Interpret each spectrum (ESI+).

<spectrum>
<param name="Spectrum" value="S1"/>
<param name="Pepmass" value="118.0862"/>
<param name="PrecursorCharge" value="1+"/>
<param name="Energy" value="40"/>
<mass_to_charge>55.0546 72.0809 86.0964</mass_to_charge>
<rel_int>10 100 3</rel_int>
<assignment>"C4H7+ (CH5NO2 lost)" "C4H10N+ (CH2O2 lost)" ""</assignment>
</spectrum>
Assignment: Composition C5H12NO2+; not identified further. Likely class: Carboxylic acids and derivatives. Confidence 1.00. RT = 540 s

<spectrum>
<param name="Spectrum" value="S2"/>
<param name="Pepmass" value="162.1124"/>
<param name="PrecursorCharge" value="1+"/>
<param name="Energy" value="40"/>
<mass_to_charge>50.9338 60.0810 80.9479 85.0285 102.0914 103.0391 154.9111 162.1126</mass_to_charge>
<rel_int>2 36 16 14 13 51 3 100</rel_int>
<assignment>"" "C3H10N+ (C4H6O3 lost)" "" "C4H5O2+ (C3H11NO lost)" "C5H12NO+ (C2H4O2 lost)" "C4H7O3+ (C3H9N lost)" "" "C7H16NO3+ (precursor)"</assignment>
</spectrum>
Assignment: Composition C7H16NO3+; not identified further. Confidence 1.00. RT = 601 s

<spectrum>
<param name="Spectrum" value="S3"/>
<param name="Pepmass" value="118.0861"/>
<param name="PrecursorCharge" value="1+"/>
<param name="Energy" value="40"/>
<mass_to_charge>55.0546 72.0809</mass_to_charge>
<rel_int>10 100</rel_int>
<assignment>"C4H7+ (CH5NO2 lost)" "C4H10N+ (CH2O2 lost)"</assignment>
</spectrum>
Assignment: Composition C5H12NO2+; not identified further. Likely class: Carboxylic acids and derivatives. Confidence 1.00. RT = 574 s

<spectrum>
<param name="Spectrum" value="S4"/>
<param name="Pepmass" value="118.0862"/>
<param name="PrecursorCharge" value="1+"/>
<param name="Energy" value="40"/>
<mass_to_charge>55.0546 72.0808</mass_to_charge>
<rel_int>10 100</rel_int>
<assignment>"C4H7+ (CH5NO2 lost)" "C4H10N+ (CH2O2 lost)"</assignment>
</spectrum>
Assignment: Composition C5H12NO2+; not identified further. Likely class: Carboxylic acids and derivatives. Confidence 1.00. RT = 586 s

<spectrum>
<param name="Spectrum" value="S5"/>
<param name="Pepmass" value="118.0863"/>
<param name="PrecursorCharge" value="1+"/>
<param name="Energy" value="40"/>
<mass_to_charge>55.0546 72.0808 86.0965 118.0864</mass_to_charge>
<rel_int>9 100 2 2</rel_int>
<assignment>"C4H7+ (CH5NO2 lost)" "C4H10N+ (CH2O2 lost)" "" "C5H12NO2+ (precursor)"</assignment>
</spectrum>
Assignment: Composition C5H12NO2+; not identified further. Likely class: Carboxylic acids and derivatives. Confidence 1.00. RT = 552 s

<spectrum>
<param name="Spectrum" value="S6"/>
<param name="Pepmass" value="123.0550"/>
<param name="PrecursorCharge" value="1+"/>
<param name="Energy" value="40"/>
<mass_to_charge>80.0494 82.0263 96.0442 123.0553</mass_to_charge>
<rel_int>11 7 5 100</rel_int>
<assignment>"C5H6N+ (HNCO lost)" "" "C5H6NO+ (HCN lost)" "C6H7N2O+ (precursor)"</assignment>
</spectrum>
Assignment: Composition C6H7N2O+; not identified further. Confidence 0.92. RT = 605 s

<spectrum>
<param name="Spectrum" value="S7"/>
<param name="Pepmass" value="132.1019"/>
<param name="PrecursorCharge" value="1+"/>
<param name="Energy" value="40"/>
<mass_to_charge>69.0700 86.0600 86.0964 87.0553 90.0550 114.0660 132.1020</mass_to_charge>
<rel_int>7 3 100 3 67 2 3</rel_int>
<assignment>"C5H9+ (CH5NO2 lost)" "" "C5H12N+ (CH2O2 lost)" "" "C3H8NO2+ (C3H6 lost)" "" "C6H14NO2+ (precursor)"</assignment>
</spectrum>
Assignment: Likely formula C6H13NO2 ([M+H]+, ion C6H14NO2+). Likely class: Carboxylic acids and derivatives. Confidence 0.98. RT = 583 s.
Ranked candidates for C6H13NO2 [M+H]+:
  28% Leucine, CC(C)CC(N)C(=O)O
  6% Isoleucine, CCC(C)C(N)C(=O)O
  66% none of these

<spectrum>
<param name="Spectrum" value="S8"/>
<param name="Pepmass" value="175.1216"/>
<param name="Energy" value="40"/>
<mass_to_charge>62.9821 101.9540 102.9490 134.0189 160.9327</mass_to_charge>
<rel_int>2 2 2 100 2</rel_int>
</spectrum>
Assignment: No confident match or formula. RT = 578 s

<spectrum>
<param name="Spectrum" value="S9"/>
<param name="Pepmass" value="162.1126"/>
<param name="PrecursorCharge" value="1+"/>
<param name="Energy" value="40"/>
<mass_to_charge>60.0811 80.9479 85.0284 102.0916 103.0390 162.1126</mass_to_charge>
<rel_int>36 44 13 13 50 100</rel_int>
<assignment>"C3H10N+ (C4H6O3 lost)" "" "C4H5O2+ (C3H11NO lost)" "C5H12NO+ (C2H4O2 lost)" "C4H7O3+ (C3H9N lost)" "C7H16NO3+ (precursor)"</assignment>
</spectrum>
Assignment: Composition C7H16NO3+; not identified further. Confidence 1.00. RT = 576 s

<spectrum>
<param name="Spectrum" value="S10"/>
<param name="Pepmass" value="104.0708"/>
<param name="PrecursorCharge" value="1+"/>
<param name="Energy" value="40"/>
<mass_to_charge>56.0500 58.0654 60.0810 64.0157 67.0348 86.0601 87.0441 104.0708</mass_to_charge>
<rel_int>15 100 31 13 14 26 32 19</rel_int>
<assignment>"C3H6N+ (CH4O2 lost)" "C3H8N+ (CH2O2 lost)" "C3H10N+ (CO2 lost)" "" "" "C4H8NO+ (H2O lost)" "C4H7O2+ (NH3 lost)" "C4H10NO2+ (precursor)"</assignment>
</spectrum>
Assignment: Likely formula C4H9NO2 ([M+H]+, ion C4H10NO2+). Confidence 0.87. RT = 550 s

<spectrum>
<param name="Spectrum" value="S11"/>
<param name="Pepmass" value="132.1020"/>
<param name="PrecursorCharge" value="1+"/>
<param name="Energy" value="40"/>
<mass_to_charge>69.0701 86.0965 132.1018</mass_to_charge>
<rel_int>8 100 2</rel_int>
<assignment>"C5H9+ (CH5NO2 lost)" "C5H12N+ (CH2O2 lost)" "C6H14NO2+ (precursor)"</assignment>
</spectrum>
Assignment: Likely formula C6H13NO2 ([M+H]+, ion C6H14NO2+). Likely class: Carboxylic acids and derivatives. Confidence 0.99. RT = 571 s.
Ranked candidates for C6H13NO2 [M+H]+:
  27% Leucine, CC(C)CC(N)C(=O)O
  7% Isoleucine, CCC(C)C(N)C(=O)O
  3% Norleucine, CCCCC(N)C(=O)O
  63% none of these

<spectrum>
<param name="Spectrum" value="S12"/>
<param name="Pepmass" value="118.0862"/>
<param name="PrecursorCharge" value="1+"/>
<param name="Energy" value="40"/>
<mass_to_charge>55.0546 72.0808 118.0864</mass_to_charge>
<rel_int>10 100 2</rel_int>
<assignment>"C4H7+ (CH5NO2 lost)" "C4H10N+ (CH2O2 lost)" "C5H12NO2+ (precursor)"</assignment>
</spectrum>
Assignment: Composition C5H12NO2+; not identified further. Likely class: Carboxylic acids and derivatives. Confidence 1.00. RT = 597 s

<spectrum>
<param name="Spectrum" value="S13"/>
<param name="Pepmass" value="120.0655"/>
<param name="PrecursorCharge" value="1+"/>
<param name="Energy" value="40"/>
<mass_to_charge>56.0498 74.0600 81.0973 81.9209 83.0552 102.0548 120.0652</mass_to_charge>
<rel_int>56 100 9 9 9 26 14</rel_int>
<assignment>"C3H6N+ (CH2O2 + H2O lost)" "C3H8NO+ (CH2O2 lost)" "" "" "" "C4H8NO2+ (H2O lost)" "C4H10NO3+ (precursor)"</assignment>
</spectrum>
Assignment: Likely formula C4H9NO3 ([M+H]+, ion C4H10NO3+). Likely class: Carboxylic acids and derivatives. Confidence 0.99. RT = 612 s

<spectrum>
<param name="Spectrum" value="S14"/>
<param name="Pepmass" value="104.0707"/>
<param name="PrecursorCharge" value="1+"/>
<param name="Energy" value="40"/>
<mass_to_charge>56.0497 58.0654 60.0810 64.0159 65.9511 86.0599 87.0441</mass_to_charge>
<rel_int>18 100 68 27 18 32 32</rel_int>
<assignment>"C3H6N+ (CH4O2 lost)" "C3H8N+ (CH2O2 lost)" "C3H10N+ (CO2 lost)" "" "" "C4H8NO+ (H2O lost)" "C4H7O2+ (NH3 lost)"</assignment>
</spectrum>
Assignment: Likely formula C4H9NO2 ([M+H]+, ion C4H10NO2+). Confidence 0.86. RT = 591 s

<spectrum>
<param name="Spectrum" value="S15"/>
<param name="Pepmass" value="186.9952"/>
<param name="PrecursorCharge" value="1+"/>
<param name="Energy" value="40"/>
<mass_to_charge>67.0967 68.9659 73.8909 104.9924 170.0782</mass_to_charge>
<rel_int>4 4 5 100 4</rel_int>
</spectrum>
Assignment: Unknown. RT = 566 s

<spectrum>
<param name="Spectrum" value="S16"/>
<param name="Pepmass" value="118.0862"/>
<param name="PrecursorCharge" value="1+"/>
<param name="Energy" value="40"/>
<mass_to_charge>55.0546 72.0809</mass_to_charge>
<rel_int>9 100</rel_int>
<assignment>"C4H7+ (CH5NO2 lost)" "C4H10N+ (CH2O2 lost)"</assignment>
</spectrum>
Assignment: Composition C5H12NO2+; not identified further. Likely class: Carboxylic acids and derivatives. Confidence 1.00. RT = 609 s

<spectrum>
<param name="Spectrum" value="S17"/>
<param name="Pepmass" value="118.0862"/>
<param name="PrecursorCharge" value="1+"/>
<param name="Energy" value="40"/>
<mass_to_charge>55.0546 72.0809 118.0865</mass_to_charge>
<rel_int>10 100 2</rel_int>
<assignment>"C4H7+ (CH5NO2 lost)" "C4H10N+ (CH2O2 lost)" "C5H12NO2+ (precursor)"</assignment>
</spectrum>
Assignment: Composition C5H12NO2+; not identified further. Likely class: Carboxylic acids and derivatives. Confidence 1.00. RT = 563 s

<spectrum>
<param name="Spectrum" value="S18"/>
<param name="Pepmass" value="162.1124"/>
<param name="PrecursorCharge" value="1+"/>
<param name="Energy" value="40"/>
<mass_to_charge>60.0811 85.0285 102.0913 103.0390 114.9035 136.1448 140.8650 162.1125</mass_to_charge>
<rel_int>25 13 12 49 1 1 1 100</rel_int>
<assignment>"C3H10N+ (C4H6O3 lost)" "C4H5O2+ (C3H11NO lost)" "C5H12NO+ (C2H4O2 lost)" "C4H7O3+ (C3H9N lost)" "" "" "" "C7H16NO3+ (precursor)"</assignment>
</spectrum>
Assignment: Composition C7H16NO3+; not identified further. Confidence 1.00. RT = 589 s

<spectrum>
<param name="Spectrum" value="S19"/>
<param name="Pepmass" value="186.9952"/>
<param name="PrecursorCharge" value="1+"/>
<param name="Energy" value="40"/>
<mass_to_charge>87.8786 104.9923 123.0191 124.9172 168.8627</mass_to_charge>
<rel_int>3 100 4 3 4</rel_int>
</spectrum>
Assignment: No confident match or formula. RT = 553 s

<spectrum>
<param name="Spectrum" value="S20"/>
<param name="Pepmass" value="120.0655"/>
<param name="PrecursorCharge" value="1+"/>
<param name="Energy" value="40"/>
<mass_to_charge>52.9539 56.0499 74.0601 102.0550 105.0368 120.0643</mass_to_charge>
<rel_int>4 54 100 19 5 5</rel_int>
<assignment>"" "C3H6N+ (CH2O2 + H2O lost)" "C3H8NO+ (CH2O2 lost)" "C4H8NO2+ (H2O lost)" "" "C4H10NO3+ (precursor)"</assignment>
</spectrum>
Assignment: Likely formula C4H9NO3 ([M+H]+, ion C4H10NO3+). Likely class: Carboxylic acids and derivatives. Confidence 1.00. RT = 588 s

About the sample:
Organism or sample type: Mus musculus
Acquired on: Thermo Q Exactive Plus Orbitrap
Run details: genotype: wild type; treatment: untreated; material: bone marrow-derived macrophages; chromatography: HILIC; XBridge Amide (100 x 4.6mm, 3.5um)
Project: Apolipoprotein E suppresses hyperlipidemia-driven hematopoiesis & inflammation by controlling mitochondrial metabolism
